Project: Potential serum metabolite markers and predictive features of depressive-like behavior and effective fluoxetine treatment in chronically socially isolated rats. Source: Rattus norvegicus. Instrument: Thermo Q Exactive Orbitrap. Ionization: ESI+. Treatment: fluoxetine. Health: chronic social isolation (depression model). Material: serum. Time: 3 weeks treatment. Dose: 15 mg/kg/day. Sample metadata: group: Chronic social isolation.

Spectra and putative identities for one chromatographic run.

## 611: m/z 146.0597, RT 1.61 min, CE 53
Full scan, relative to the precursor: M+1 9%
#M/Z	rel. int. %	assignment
146.0605	100	C9H8NO+ precursor
91.0545	20	C7H7+ loss of C2HNO
95.0494	14
118.0655	8	C8H8N+ loss of CO
104.0495	7	C7H6N+ loss of C2H2O
117.0575	7	C8H7N+•
53.0391	4
128.0496	4	C9H6N+ loss of H2O
105.0450	4
64.9276	4
62.9293	3
77.0387	2	C6H5+ loss of C3H3NO
123.9643	2
65.0389	2	C5H5+ loss of C4H3NO
Annotation: [M+H]+ of C9H7NO. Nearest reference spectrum 4-Hydroxyquinoline, [nH]1ccc(=O)c2ccccc12; the fit is partial, so an isomer is as likely. The isomer 8-hydroxyquinoline (Oc1cccc2cccnc12) fits about as well.

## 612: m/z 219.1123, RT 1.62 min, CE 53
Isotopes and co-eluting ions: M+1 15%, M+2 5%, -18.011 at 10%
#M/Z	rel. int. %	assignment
160.0762	100	C10H10NO+ from *CCc1c[nH]c2ccc(O)cc12
115.0546	45	C9H7+
117.0577	27	C8H7N+•
132.0811	13	C9H10N+ loss of C3H5NO2
105.0702	13	C8H9+
159.0682	11	C10H9NO+•
143.0737	9
133.0527	8
130.0653	7	C9H8N+ indolylmethyl (quinolinium)
79.0546	6	C6H7+
80.0497	5
103.0547	5	C8H7+
202.0872	5	C12H12NO2+ loss of NH3
142.0656	5	C10H8N+ loss of C2H7NO2
Annotation: N-Acetylserotonin, C12H14N2O2, [M+H]+, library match (level 2). SMILES CC(=O)NCCc1c[nH]c2ccc(O)cc12

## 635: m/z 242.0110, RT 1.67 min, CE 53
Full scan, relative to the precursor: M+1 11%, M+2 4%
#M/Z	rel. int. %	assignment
162.0555	100	C9H8NO2+ loss of SO3
116.0498	57	C8H6N+
141.0701	56
115.0544	38	C9H7+
89.0390	34	C7H5+
142.0782	33
133.0527	30	C8H7NO+•
179.0441	26
128.0622	23
207.0388	20
144.0449	20	C9H6NO+ loss of H2O4S
242.0126	17	C9H8NO5S+ precursor
127.0125	16
181.0230	15
Annotation: C9H8NO5S+; most likely C9H7NO5S as [M+H]+. No structure assigned. Estimated probability 0.96.
